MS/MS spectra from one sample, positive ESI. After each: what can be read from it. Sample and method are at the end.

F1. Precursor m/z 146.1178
{55.0547, 3}, {56.0500, 2}, {58.0656, 2}, {60.0812, 40} C3H10N+ (C4H6O2 lost), {64.9277, 2}
{72.0811, 15} C4H10N+ (C3H6O2 lost), {84.0445, 95} C4H6NO+ (C3H10O lost), {84.0809, 77} C5H10N+ (C2H6O2 lost), {85.0285, 3}, {86.0602, 13} C4H8NO+ (C3H8O lost)
{86.0965, 20} C5H12N+ (C2H4O2 lost), {87.0442, 68} C4H7O2+ (C3H9N lost), {87.0999, 2}, {88.0394, 5} C3H6NO2+ (C4H10 lost), {88.0475, 3}
{100.0758, 3}, {100.1121, 3}, {101.0598, 8} C5H9O2+ (C2H7N lost), {102.0551, 29} C4H8NO2+ (C3H8 lost), {105.9539, 3}
{112.1122, 4}, {123.9646, 12}, {128.0708, 6}, {128.1072, 10} C7H14NO+ (H2O lost), {129.1389, 2}
{130.0502, 35}, {130.0865, 36} C6H12NO2+ (CH4 lost), {146.1178, 100} C7H16NO2+ (precursor)
Ion formula C7H16NO2+; adduct and structure open. Observed at 27 s.

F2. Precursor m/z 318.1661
{55.0548, 5} C4H7+, {70.0655, 5} C4H8N+, {72.0811, 7} C4H10N+, {84.0446, 6} C4H6NO+, {84.0809, 14} C5H10N+
{86.0965, 64} C5H12N+, {87.0998, 4}, {88.0394, 6} C3H6NO2+, {90.0550, 4}, {97.0285, 4} C5H5O2+
{101.0598, 7} C5H9O2+, {102.0550, 5} C4H8NO2+, {116.0708, 7} C5H10NO2+, {126.0916, 9} C7H12NO+, {130.0503, 8} C5H8NO3+
{130.0865, 12} C6H12NO2+, {141.1025, 8} C7H13N2O+, {143.1181, 45} C7H15N2O+, {144.0658, 6} C6H10NO3+, {144.1217, 4}
{148.0607, 28} C5H10NO4+, {156.1020, 13} C8H14NO2+, {171.1131, 8} C8H15N2O2+, {173.1082, 4} C11H13N2+, {174.1127, 5} C8H16NO3+
{183.1128, 11} C9H15N2O2+, {184.0974, 4} C9H14NO3+, {188.0684, 4}, {197.1289, 6} C10H17N2O2+, {200.1396, 14} C9H18N3O2+
{201.1238, 100} C9H17N2O3+, {202.1272, 10}, {229.1182, 12} C10H17N2O4+ (C3H7NO2 lost), {272.1240, 8} C11H18N3O5+ (C2H6O lost), {292.0473, 6}
{318.1664, 27} C13H24N3O6+ (precursor)
C13H24N3O6+; most likely C13H23N3O6 as [M+H]+. No structure assigned. Observed at 36 s.

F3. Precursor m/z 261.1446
{69.0702, 4}, {84.0445, 47} C4H6NO+, {84.0809, 3}, {86.0965, 62} C5H12N+, {87.0998, 3}
{96.0444, 3}, {102.0550, 11} C4H8NO2+, {129.0660, 29} C5H9N2O2+, {132.1022, 42} C6H14NO2+, {133.1054, 3}
{138.0552, 2}, {169.1336, 4}, {184.0607, 3}, {197.1288, 100} C10H17N2O2+ (CH2O2 + H2O lost), {198.1323, 12}
{216.0867, 5} C9H14NO5+ (C2H7N lost), {216.1231, 3}, {225.1233, 5} C11H17N2O3+ (2 H2O lost), {243.1340, 42} C11H19N2O4+ (H2O lost), {244.1374, 5}
C11H21N2O5+; most likely C11H20N2O5 as [M+H]+. No structure assigned. Observed at 36 s.
Candidates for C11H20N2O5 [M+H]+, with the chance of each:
glutamylisoleucine, CCC(C)C(NC(=O)C(N)CCC(=O)O)C(=O)O, p=43%
Glu-Leu, CC(C)CC(NC(=O)C(N)CCC(=O)O)C(=O)O, p=3%
gamma-Glu-Ile, CCC(C)C(NC(=O)CCC(N)C(=O)O)C(=O)O, p=3%
something else, p=51%

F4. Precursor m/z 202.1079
{55.0547, 7} C4H7+, {70.0655, 19} C4H8N+, {71.0495, 5} C4H7O+, {72.0811, 7} C4H10N+, {84.0445, 32} C4H6NO+
{84.0809, 7} C5H10N+, {86.0965, 15} C5H12N+, {98.0601, 5} C5H8NO+, {98.0965, 8} C6H12N+, {99.0441, 6} C5H7O2+
{100.0758, 11} C5H10NO+, {101.0598, 10} C5H9O2+, {110.0966, 6} C7H12N+ (C2H4O4 lost), {112.0758, 6} C6H10NO+ (C3H6O3 lost), {114.0552, 16} C5H8NO2+ (C4H8O2 lost)
{114.0915, 6} C6H12NO+ (C3H4O3 lost), {116.1071, 6} C6H14NO+ (C3H2O3 lost), {124.0759, 12} C7H10NO+ (C2H6O3 lost), {126.0552, 8} C6H8NO2+ (C3H8O2 lost), {128.0709, 6} C6H10NO2+ (C3H6O2 lost)
{130.0502, 29} C5H8NO3+ (C4H8O lost), {138.0553, 19} C7H8NO2+ (C2H8O2 lost), {138.0917, 13} C8H12NO+ (CH2O2 + H2O lost), {142.0501, 6} C6H8NO3+ (C3H8O lost), {142.0865, 6} C7H12NO2+ (C2H4O2 lost)
{144.0657, 7} C6H10NO3+ (C3H6O lost), {144.1022, 23} C7H14NO2+ (C2H2O2 lost), {156.0657, 23} C7H10NO3+ (C2H6O lost), {156.1021, 26} C8H14NO2+ (CH2O2 lost), {156.1385, 30}
{158.1175, 8} C8H16NO2+ (CO2 lost), {184.0609, 9}, {184.0972, 100} C9H14NO3+ (H2O lost), {184.1335, 10}, {185.1006, 11}
{202.1078, 30} C9H16NO4+ (precursor)
Ion formula C9H16NO4+; adduct and structure open. Observed at 30 s.

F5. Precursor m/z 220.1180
{55.0547, 8} C4H7+, {58.0656, 8} C3H8N+, {70.0654, 5} C4H8N+, {72.0811, 7} C4H10N+, {74.0604, 9} C3H8NO+
{84.0809, 20} C5H10N+, {85.0649, 5} C5H9O+, {87.0441, 5} C4H7O2+, {91.0543, 15} C7H7+, {93.0700, 11} C7H9+
{100.0758, 19} C5H10NO+, {101.0599, 21} C5H9O2+, {102.0551, 15} C4H8NO2+, {112.0759, 39} C6H10NO+, {119.0494, 8} C8H7O+
{126.0554, 5} C6H8NO2+ (C3H10O3 lost), {130.0865, 8} C6H12NO2+ (C3H6O3 lost), {138.0552, 9} C7H8NO2+ (C2H10O3 lost), {138.0916, 12} C8H12NO+ (CH6O4 lost), {144.1023, 9} C7H14NO2+ (C2H4O3 lost)
{149.0962, 4}, {156.1021, 100} C8H14NO2+ (CH2O2 + H2O lost), {157.0497, 8} C7H9O4+ (C2H9NO lost), {157.1053, 10}, {174.1128, 34} C8H16NO3+ (CH2O2 lost)
{175.0868, 6}, {176.0709, 5}, {178.1226, 5}, {184.0973, 20} C9H14NO3+ (2 H2O lost), {192.1233, 8} C8H18NO4+ (CO lost)
{202.1078, 65} C9H16NO4+ (H2O lost), {203.0555, 10}, {203.0819, 10}, {203.1112, 4}, {204.1019, 6}
{220.1179, 9} C9H18NO5+ (precursor)
C9H18NO5+; most likely C9H17NO5 as [M+H]+. No structure assigned. Observed at 29 s.

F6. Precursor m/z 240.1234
{55.0547, 14} C4H7+, {70.0654, 11} C4H8N+, {72.0811, 5} C4H10N+, {83.0493, 8} C5H7O+, {84.0809, 6} C5H10N+
{87.0442, 8} C4H7O2+, {101.0598, 41} C5H9O2+, {107.0856, 8} C8H11+, {108.0446, 6} C6H6NO+, {110.0602, 16} C6H8NO+
{118.0864, 14} C5H12NO2+, {122.0603, 27} C7H8NO+, {123.0442, 10} C7H7O2+, {124.0396, 6} C6H6NO2+, {124.0760, 5} C7H10NO+
{125.0964, 16} C8H13O+, {126.0916, 16} C7H12NO+, {128.0321, 5}, {138.0917, 89} C8H12NO+, {140.0345, 13} C6H6NO3+
{140.0710, 22} C7H10NO2+, {152.0708, 5} C8H10NO2+ (C4H8O2 lost), {177.1028, 4}, {180.0659, 9} C9H10NO3+ (C3H8O lost), {181.0497, 17} C9H9O4+ (C3H9N lost)
{181.1338, 5}, {194.0815, 6} C10H12NO3+ (C2H6O lost), {194.1182, 9} C11H16NO2+ (CH2O2 lost), {195.1135, 5}, {196.0976, 5} C10H14NO3+ (C2H4O lost)
{222.0761, 5}, {222.1126, 41} C12H16NO3+ (H2O lost), {223.1079, 15}, {223.1441, 30}, {224.0919, 11} C11H14NO4+ (CH4 lost)
{240.1232, 100} C12H18NO4+ (precursor)
Ion formula C12H18NO4+; adduct and structure open. Observed at 31 s.

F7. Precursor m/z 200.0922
{84.0445, 4}, {126.0916, 14} C7H12NO+ (C2H2O3 lost), {130.0502, 4}, {131.9745, 2}, {154.0864, 100} C8H12NO2+ (CH2O2 lost)
{155.0896, 9}, {156.1020, 3}, {182.0815, 6} C9H12NO3+ (H2O lost), {200.0921, 22} C9H14NO4+ (precursor)
Ion formula C9H14NO4+; adduct and structure open. Likely class: Carboxylic acids and derivatives. Observed at 37 s.

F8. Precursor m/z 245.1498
{55.0547, 4} C4H7+, {69.0702, 5} C5H9+, {70.0654, 5} C4H8N+, {72.0811, 7} C4H10N+, {84.0445, 4} C4H6NO+
{84.0809, 4} C5H10N+, {86.0601, 3} C4H8NO+, {86.0965, 17} C5H12N+, {87.0554, 10} C3H7N2O+, {88.0757, 5} C4H10NO+
{95.0605, 4} C5H7N2+, {98.0238, 3} C4H4NO2+, {100.0758, 31} C5H10NO+, {101.0599, 15} C5H9O2+, {110.0238, 3} C5H4NO2+
{113.1074, 3} C6H13N2+, {116.0708, 6} C5H10NO2+, {118.0864, 21} C5H12NO2+, {126.0552, 3} C6H8NO2+, {130.0866, 7} C6H12NO2+
{132.1023, 5} C6H14NO2+, {141.1025, 15} C7H13N2O+, {143.1182, 8} C7H15N2O+, {145.0973, 4} C6H13N2O2+, {166.0865, 18} C9H12NO2+ (C2H9NO2 lost)
{182.1178, 5} C10H16NO2+ (CH5NO2 lost), {183.1133, 4} C9H15N2O2+ (C2H6O2 lost), {187.1080, 11} C8H15N2O3+ (C3H6O lost), {200.1285, 25} C10H18NO3+ (CH3NO lost), {200.1396, 5}
{212.0921, 17}, {227.1025, 3}, {228.0865, 3}, {228.1231, 7} C11H18NO4+ (NH3 lost), {229.1182, 8} C10H17N2O4+ (CH4 lost)
{245.1497, 100} C11H21N2O4+ (precursor)
Ion formula C11H21N2O4+; adduct and structure open. Observed at 32 s.

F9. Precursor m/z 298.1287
{69.0338, 4} C4H5O+, {85.0285, 6} C4H5O2+, {87.0316, 5}, {87.0441, 4} C4H7O2+, {91.0542, 14} C7H7+
{97.0285, 2} C5H5O2+, {101.0599, 2}, {103.0543, 2} C8H7+, {108.0445, 4}, {114.0551, 3} C5H8NO2+
{115.0391, 3}, {120.0810, 36} C8H10N+, {121.0843, 3}, {130.0654, 10} C9H8N+, {131.0500, 4} C9H7O+
{131.0580, 17}, {132.0810, 17} C9H10N+, {144.0810, 10} C10H10N+, {156.0809, 12} C11H10N+, {162.0912, 3} C10H12NO+
{166.0864, 8} C9H12NO2+, {170.0967, 2} C12H12N+, {174.0915, 3} C11H12NO+, {176.0707, 3}, {178.0864, 4} C10H12NO2+
{198.0918, 14} C13H12NO+, {216.1020, 15} C13H14NO2+ (CH6O4 lost), {234.1126, 85} C13H16NO3+ (CH2O2 + H2O lost), {235.1161, 12}, {244.0970, 8} C14H14NO3+ (3 H2O lost)
{252.1230, 13} C13H18NO4+ (CH2O2 lost), {262.1075, 85} C14H16NO4+ (2 H2O lost), {263.1110, 15}, {280.1180, 100} C14H18NO5+ (H2O lost), {281.1216, 17}
{298.1281, 5} C14H20NO6+ (precursor)
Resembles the [M+H]+ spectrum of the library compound (O=CC(NC(Cc1ccccc1)C(=O)O)C(O)C(O)C(O)CO, m/z 328.1391); the precursor differs by -CH2O. 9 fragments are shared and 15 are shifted. That gives C14H19NO6 ([M+H]+). The link is tentative. Observed at 35 s.

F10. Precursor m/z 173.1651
{69.0702, 3}, {71.0495, 7} C4H7O+, {86.0965, 100} C5H12N+ (C4H9NO lost), {87.0999, 6}, {100.0757, 9} C5H10NO+ (C4H11N lost)
{103.1231, 8} C5H15N2+ (C4H6O lost), {156.1385, 43} C9H18NO+ (NH3 lost), {157.1417, 5}, {173.1651, 51} C9H21N2O+ (precursor)
Ion formula C9H21N2O+; adduct and structure open. Observed at 29 s.

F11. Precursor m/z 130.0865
{84.0445, 13} C4H6NO+ (C2H6O lost), {84.0809, 100} C5H10N+ (CH2O2 lost), {85.0842, 6}, {86.0965, 13} C5H12N+ (CO2 lost), {87.0041, 5}
{103.0543, 2}, {113.9639, 5}, {130.0865, 56} C6H12NO2+ (precursor)
Ion formula C6H12NO2+; adduct and structure open. Possibly formed in the source. Observed at 38 s.

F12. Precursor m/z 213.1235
{55.0547, 5} C4H7+, {70.0655, 6} C4H8N+, {72.0811, 17} C4H10N+, {82.0653, 4}, {83.0492, 4}
{87.0442, 10} C4H7O2+, {101.0598, 13} C5H9O2+, {102.0550, 3}, {110.0603, 4}, {114.0552, 8} C5H8NO2+ (C5H9NO lost)
{116.0708, 36} C5H10NO2+ (C5H7NO lost), {121.0762, 10} C7H9N2+ (C3H8O3 lost), {126.0552, 13} C6H8NO2+ (C4H9NO lost), {133.0763, 11} C8H9N2+ (C2H8O3 lost), {147.0918, 4} C9H11N2+ (CH6O3 lost)
{149.0712, 7} C8H9N2O+ (C2H8O2 lost), {149.1076, 4}, {150.0915, 7} C9H12NO+ (CH5NO2 lost), {152.0707, 10} C8H10NO2+ (C2H7NO lost), {154.0864, 6} C8H12NO2+ (C2H5NO lost)
{159.0917, 10} C10H11N2+ (3 H2O lost), {165.1024, 6} C9H13N2O+ (CH4O2 lost), {167.0816, 6} C8H11N2O2+ (C2H6O lost), {168.1021, 5} C9H14NO2+ (CH3NO lost), {177.1025, 65} C10H13N2O+ (2 H2O lost)
{178.0865, 17} C10H12NO2+ (H2O + NH3 lost), {178.1058, 8}, {185.1038, 7}, {195.0770, 6}, {195.1133, 100} C10H15N2O2+ (H2O lost)
{195.1492, 3}, {196.0610, 7}, {196.0973, 62} C10H14NO3+ (NH3 lost), {196.1164, 10}, {198.0763, 4}
{213.1236, 85} C10H17N2O3+ (precursor)
C10H17N2O3+; most likely C10H16N2O3 as [M+H]+. No structure assigned. Observed at 33 s.
Candidates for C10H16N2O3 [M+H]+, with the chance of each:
OCCc1cnc(CCO)c(CCO)n1 (in silico), p=16%
something else, p=84%

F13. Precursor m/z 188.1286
{70.0654, 8} C4H8N+, {72.0810, 34} C4H10N+, {83.0493, 6} C5H7O+, {84.0445, 25} C4H6NO+, {84.0809, 17} C5H10N+
{85.0649, 6} C5H9O+, {86.0601, 16} C4H8NO+, {86.0965, 17} C5H12N+, {87.0441, 7} C4H7O2+, {95.0492, 9} C6H7O+ (C3H11NO2 lost)
{98.0601, 7} C5H8NO+ (C4H10O2 lost), {100.0757, 21} C5H10NO+ (C4H8O2 lost), {101.0599, 7} C5H9O2+ (C4H9NO lost), {111.0442, 19} C6H7O2+ (C3H11NO lost), {114.0552, 6} C5H8NO2+ (C4H10O lost)
{116.0707, 13} C5H10NO2+ (C4H8O lost), {124.0759, 25} C7H10NO+ (C2H8O2 lost), {125.0962, 6} C8H13O+ (CH5NO2 lost), {126.0915, 8} C7H12NO+ (C2H6O2 lost), {128.0708, 17} C6H10NO2+ (C3H8O lost)
{129.1024, 7}, {130.0502, 15} C5H8NO3+ (C4H10 lost), {130.0865, 11} C6H12NO2+ (C3H6O lost), {142.0865, 28} C7H12NO2+ (C2H6O lost), {142.1229, 100} C8H16NO+ (CH2O2 lost)
{143.1261, 9}, {144.1021, 17} C7H14NO2+ (C2H4O lost), {144.1385, 15} C8H18NO+ (CO2 lost), {152.0707, 12}, {152.1072, 6} C9H14NO+ (2 H2O lost)
{153.0912, 7} C9H13O2+ (H2O + NH3 lost), {170.0813, 40}, {170.1177, 13} C9H16NO2+ (H2O lost), {171.1494, 9}, {172.0970, 9} C8H14NO3+ (CH4 lost)
{188.1284, 31} C9H18NO3+ (precursor)
C9H18NO3+; most likely C9H17NO3 as [M+H]+. No structure assigned. Observed at 28 s.

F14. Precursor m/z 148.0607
{56.0500, 5} C3H6N+ (C2H4O4 lost), {84.0445, 100} C4H6NO+ (CH2O2 + H2O lost), {84.0809, 25}, {85.0285, 2} C4H5O2+ (CH5NO2 lost), {85.0479, 4}
{85.0843, 2}, {87.0442, 9}, {88.0394, 5}, {102.0551, 31} C4H8NO2+ (CH2O2 lost), {104.0529, 2}
{119.0528, 2}, {130.0502, 30} C5H8NO3+ (H2O lost), {130.0865, 11}, {131.0535, 2}, {133.0320, 2}
{148.0607, 7} C5H10NO4+ (precursor)
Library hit: glutamic acid; C5H9NO4; [M+H]+; NC(CCC(=O)O)C(=O)O. Observed at 27 s.

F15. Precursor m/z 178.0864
{58.0656, 1} C3H8N+, {60.0449, 1} C2H6NO+, {72.0447, 1} C3H6NO+, {73.0287, 2} C3H5O2+, {84.0446, 1} C4H6NO+ (C6H6O lost)
{85.0286, 2} C4H5O2+ (C6H7N lost), {91.0542, 1} C7H7+ (C3H5NO2 lost), {97.0285, 1} C5H5O2+ (C5H7N lost), {97.0649, 1} C6H9O+ (C4H3NO lost), {105.0699, 1} C8H9+ (C2H3NO2 lost)
{113.0596, 1} C6H9O2+ (C4H3N lost), {113.9638, 1}, {114.0551, 1} C5H8NO2+ (C5H4 lost), {114.0915, 1}, {115.9795, 1}
{119.0493, 2} C8H7O+ (C2H5NO lost), {125.0600, 1} C7H9O2+ (C3H3N lost), {127.0391, 1}, {131.9745, 2}, {132.0811, 2} C9H10N+ (CH2O2 lost)
{134.0968, 1} C9H12N+ (CO2 lost), {143.0705, 1}, {144.0657, 1}, {145.0499, 1}, {147.0443, 3} C9H7O2+ (CH5N lost)
{159.9691, 1}, {160.0757, 11} C10H10NO+ (H2O lost), {160.0970, 1}, {161.0599, 1} C10H9O2+ (NH3 lost), {161.0712, 1}
{161.0792, 2}, {162.0764, 1}, {162.0914, 1}, {163.0754, 1}, {172.9527, 1}
{178.0865, 100} C10H12NO2+ (precursor)
Ion formula C10H12NO2+; adduct and structure open. Observed at 29 s.

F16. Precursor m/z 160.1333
{55.0547, 8} C4H7+, {56.9427, 1}, {58.0655, 1}, {59.0496, 1}, {60.0812, 23} C3H10N+
{61.0845, 1}, {69.0702, 1}, {70.0654, 2} C4H8N+ (C4H10O2 lost), {72.9374, 3}, {83.0493, 3} C5H7O+ (C3H11NO lost)
{86.0601, 1} C4H8NO+ (C4H10O lost), {86.0965, 5} C5H12N+ (C3H6O2 lost), {90.9477, 2}, {97.0649, 2} C6H9O+ (C2H9NO lost), {98.0601, 5} C5H8NO+ (C3H10O lost)
{100.0394, 1}, {100.0758, 2} C5H10NO+ (C3H8O lost), {101.0598, 36} C5H9O2+ (C3H9N lost), {102.0632, 2}, {113.0711, 1}
{113.9639, 23}, {114.0551, 1}, {114.0916, 1}, {114.1279, 5} C7H16N+ (CH2O2 lost), {131.9745, 6}
{141.9589, 2}, {142.0865, 8}, {142.1229, 4} C8H16NO+ (H2O lost), {160.1333, 100} C8H18NO2+ (precursor)
Ion formula C8H18NO2+; adduct and structure open. Observed at 27 s.

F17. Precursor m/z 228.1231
{55.0547, 13} C4H7+, {70.0654, 25} C4H8N+, {81.0336, 4} C5H5O+, {82.0653, 12} C5H8N+, {83.0493, 11} C5H7O+
{84.0809, 6} C5H10N+, {86.0965, 5} C5H12N+, {87.0441, 4} C4H7O2+, {98.0601, 9} C5H8NO+, {100.0757, 5} C5H10NO+
{101.0598, 26} C5H9O2+, {110.0602, 30} C6H8NO+, {111.0442, 4}, {113.9640, 4}, {116.0708, 4} C5H10NO2+
{128.0708, 7} C6H10NO2+, {136.0760, 8} C8H10NO+ (C3H8O3 lost), {137.0713, 4}, {140.0710, 4}, {141.1026, 4}
{148.0759, 5} C9H10NO+ (C2H8O3 lost), {164.0705, 5} C9H10NO2+ (C2H8O2 lost), {164.1071, 31} C10H14NO+ (CH2O2 + H2O lost), {166.0865, 6} C9H12NO2+ (C2H6O2 lost), {174.0915, 3}
{182.0815, 5} C9H12NO3+ (C2H6O lost), {182.1292, 3}, {192.1022, 45} C11H14NO2+ (2 H2O lost), {193.1059, 5}, {198.0877, 5}
{209.1287, 8}, {210.0765, 12}, {210.1127, 100} C11H16NO3+ (H2O lost), {211.1073, 4}, {211.1166, 11}
{228.1231, 12} C11H18NO4+ (precursor)
Ion formula C11H18NO4+; adduct and structure open. Observed at 33 s.

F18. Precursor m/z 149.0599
{56.0500, 11}, {61.0111, 3}, {72.0447, 3}, {79.0544, 38} C6H7+ (C3H2O2 lost), {80.0577, 2}
{84.0445, 37}, {85.0479, 3}, {91.0542, 3}, {93.0700, 8} C7H9+ (C2O2 lost), {100.0244, 3}
{102.0551, 15}, {103.0544, 100} C8H7+ (CH2O2 lost), {104.0529, 11}, {104.0577, 9}, {105.0337, 2}
{105.0700, 2}, {105.9631, 2}, {107.0493, 56} C7H7O+ (C2H2O lost), {108.0526, 5}, {120.0810, 2}
{121.0650, 5} C8H9O+ (CO lost), {128.0195, 7}, {130.0502, 11}, {131.0494, 12} C9H7O+ (H2O lost), {132.0658, 3}
{133.0321, 10}, {149.0598, 7} C9H9O2+ (precursor)
C9H9O2+; most likely C9H8O2 as [M+H]+. No structure assigned. Observed at 32 s.

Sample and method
Organism: Homo sapiens
MS platform: Q Exactive
Study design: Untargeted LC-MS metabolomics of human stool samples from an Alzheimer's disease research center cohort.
Material: stool
Project: U19 Stanford ADRC Samples
Keywords: metabolomics, stool samples
MassIVE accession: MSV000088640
